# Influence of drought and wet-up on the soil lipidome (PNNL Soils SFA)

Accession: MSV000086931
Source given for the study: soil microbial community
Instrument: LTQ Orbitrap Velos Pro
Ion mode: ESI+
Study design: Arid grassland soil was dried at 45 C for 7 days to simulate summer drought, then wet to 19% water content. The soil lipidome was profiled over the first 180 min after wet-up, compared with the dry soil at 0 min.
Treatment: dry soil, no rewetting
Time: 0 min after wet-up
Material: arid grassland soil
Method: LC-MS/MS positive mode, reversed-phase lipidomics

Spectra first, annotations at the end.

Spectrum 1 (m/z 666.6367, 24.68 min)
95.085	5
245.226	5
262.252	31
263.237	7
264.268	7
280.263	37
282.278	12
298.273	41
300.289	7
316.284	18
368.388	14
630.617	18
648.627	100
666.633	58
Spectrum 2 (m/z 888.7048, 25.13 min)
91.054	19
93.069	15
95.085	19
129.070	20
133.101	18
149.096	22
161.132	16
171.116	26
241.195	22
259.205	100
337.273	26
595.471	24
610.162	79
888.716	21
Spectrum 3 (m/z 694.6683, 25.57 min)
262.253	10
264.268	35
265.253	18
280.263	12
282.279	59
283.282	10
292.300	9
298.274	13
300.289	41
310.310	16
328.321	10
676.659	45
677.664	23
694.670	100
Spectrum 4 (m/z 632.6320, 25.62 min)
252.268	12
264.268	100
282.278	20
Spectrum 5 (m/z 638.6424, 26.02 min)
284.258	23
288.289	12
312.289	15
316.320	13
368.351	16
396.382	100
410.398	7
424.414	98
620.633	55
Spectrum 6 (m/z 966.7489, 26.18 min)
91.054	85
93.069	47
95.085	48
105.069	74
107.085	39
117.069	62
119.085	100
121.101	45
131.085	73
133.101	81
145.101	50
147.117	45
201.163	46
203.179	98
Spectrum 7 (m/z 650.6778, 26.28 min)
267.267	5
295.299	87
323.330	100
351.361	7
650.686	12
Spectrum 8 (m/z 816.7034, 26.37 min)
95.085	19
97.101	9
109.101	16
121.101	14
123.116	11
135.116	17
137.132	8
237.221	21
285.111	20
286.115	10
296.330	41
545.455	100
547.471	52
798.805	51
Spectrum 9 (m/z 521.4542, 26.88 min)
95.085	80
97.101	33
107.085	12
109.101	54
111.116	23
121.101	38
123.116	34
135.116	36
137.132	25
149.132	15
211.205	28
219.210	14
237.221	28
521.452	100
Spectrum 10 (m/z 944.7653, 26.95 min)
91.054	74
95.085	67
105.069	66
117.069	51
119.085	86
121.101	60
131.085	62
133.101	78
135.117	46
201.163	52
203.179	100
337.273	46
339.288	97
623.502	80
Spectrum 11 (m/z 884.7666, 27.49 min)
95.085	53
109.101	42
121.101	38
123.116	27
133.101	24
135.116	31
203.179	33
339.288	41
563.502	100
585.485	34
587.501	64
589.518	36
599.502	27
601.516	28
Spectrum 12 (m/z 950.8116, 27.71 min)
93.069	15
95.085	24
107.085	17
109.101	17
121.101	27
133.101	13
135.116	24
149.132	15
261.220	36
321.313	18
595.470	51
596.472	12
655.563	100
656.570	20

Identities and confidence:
1 (666.6367): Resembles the [M+H]+ spectrum of Cer 42:2;O2 (m/z 648.6289); the precursor differs by +H2O. Ion formula C42H84NO4+. The formula is firmer than the structure.
Annotated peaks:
  666.633 C42H84NO4+ precursor
  648.627 C42H82NO3+ (loss of H2O)
  630.617 C42H80NO2+ (loss of 2 H2O)
  368.388 C24H50NO+
  316.284 C18H38NO3+
  298.273 C18H36NO2+
  280.263 C18H34NO+
  263.237 C18H31O+
  262.252 C18H32N+
  245.226 C18H29+
  95.085 C7H11+
2 (888.7048): Likely formula C57H90O6 ([M+NH4]+, ion C57H94NO6+). Class: Glycerolipids.
Annotated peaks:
  595.471 C39H63O4+
  337.273 C21H37O3+
  259.205 C18H27O+
  241.195 C18H25+
  171.116 C13H15+
  161.132 C12H17+
  149.096 C10H13O+
  133.101 C10H13+
  129.070 C10H9+
  95.085 C7H11+
  93.069 C7H9+
  91.054 C7H7+
3 (694.6683): Ion formula C44H88NO4+; adduct and structure open. Class: Sphingolipids.
Annotated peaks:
  694.670 C44H88NO4+ precursor
  676.659 C44H86NO3+ (loss of H2O)
  328.321 C20H42NO2+
  310.310 C20H40NO+
  300.289 C18H38NO2+
  298.274 C18H36NO2+
  292.300 C20H38N+
  282.279 C18H36NO+
  280.263 C18H34NO+
  265.253 C18H33O+
  264.268 C18H34N+
  262.253 C18H32N+
4 (632.6320): Cer 18:1;O2/24:0, C42H83NO3, [M+H-H2O]+; ceramide by its class-specific fragments. Double-bond positions are not determined.
Annotated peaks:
  282.278 C18H36NO+
  264.268 C18H34N+
  252.268 C17H34N+
5 (638.6424): Lipid Cer 41:0;O2 (C41H83NO3, [M+H]+); chains and positions are not fixed. Estimated probability 0.96.
Annotated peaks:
  620.633 C41H82NO2+ (loss of H2O)
  424.414 C27H54NO2+
  410.398 C26H52NO2+
  396.382 C25H50NO2+
  368.351 C23H46NO2+
  316.320 C19H42NO2+
  312.289 C19H38NO2+
  288.289 C17H38NO2+
  284.258 C17H34NO2+
6 (966.7489): triacylglycerol; TG 60:13; C63H96O6; [M+NH4]+.
Annotated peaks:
  203.179 C15H23+
  201.163 C15H21+
  147.117 C11H15+
  145.101 C11H13+
  133.101 C10H13+
  131.085 C10H11+
  121.101 C9H13+
  119.085 C9H11+
  117.069 C9H9+
  107.085 C8H11+
  105.069 C8H9+
  95.085 C7H11+
  93.069 C7H9+
  91.054 C7H7+
7 (650.6778): Ion formula probably C43H88NO2+.
Annotated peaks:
  650.686 C43H88NO2+ precursor
  351.361 C24H47O+
  323.330 C22H43O+
  295.299 C20H39O+
  267.267 C18H35O+
8 (816.7034): Ion formula C51H94NO6+; adduct and structure open. Class: Glycerolipids.
Annotated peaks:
  547.471 C35H63O4+
  545.455 C35H61O4+
  296.330 C20H42N+
  285.111 C17H17O4+
  237.221 C16H29O+
  137.132 C10H17+
  135.116 C10H15+
  123.116 C9H15+
  121.101 C9H13+
  109.101 C8H13+
  97.101 C7H13+
  95.085 C7H11+
9 (521.4542): Ion formula C33H61O4+; adduct and structure open. Class: Glycerolipids.
Annotated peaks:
  521.452 C33H61O4+ precursor
  237.221 C16H29O+
  219.210 C16H27+
  211.205 C14H27O+
  149.132 C11H17+
  137.132 C10H17+
  135.116 C10H15+
  123.116 C9H15+
  121.101 C9H13+
  111.116 C8H15+
  109.101 C8H13+
  107.085 C8H11+
  97.101 C7H13+
  95.085 C7H11+
10 (944.7653): Likely formula C61H98O6 ([M+NH4]+, ion C61H102NO6+). Class: Glycerolipids. Estimated probability 0.99.
Annotated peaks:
  623.502 C41H67O4+
  339.288 C21H39O3+
  337.273 C21H37O3+
  203.179 C15H23+
  201.163 C15H21+
  135.117 C10H15+
  133.101 C10H13+
  131.085 C10H11+
  121.101 C9H13+
  119.085 C9H11+
  117.069 C9H9+
  105.069 C8H9+
  95.085 C7H11+
  91.054 C7H7+
11 (884.7666): Lipid: TG 53:5 (C56H98O6, [M+NH4]+).
Annotated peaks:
  601.516 C39H69O4+
  599.502 C39H67O4+
  589.518 C38H69O4+
  587.501 C38H67O4+
  585.485 C38H65O4+
  563.502 C36H67O4+
  339.288 C21H39O3+
  203.179 C15H23+
  135.116 C10H15+
  133.101 C10H13+
  123.116 C9H15+
  121.101 C9H13+
  109.101 C8H13+
  95.085 C7H11+
12 (950.8116): Level 3: TG 58:7 | C61H104O6 | [M+NH4]+. Only the total of carbons and double bonds is known.
Annotated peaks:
  656.570 C43H76O4+•
  655.563 C43H75O4+
  595.470 C39H63O4+
  321.313 C22H41O+
  261.220 C18H29O+
  149.132 C11H17+
  135.116 C10H15+
  133.101 C10H13+
  121.101 C9H13+
  109.101 C8H13+
  107.085 C8H11+
  95.085 C7H11+
  93.069 C7H9+
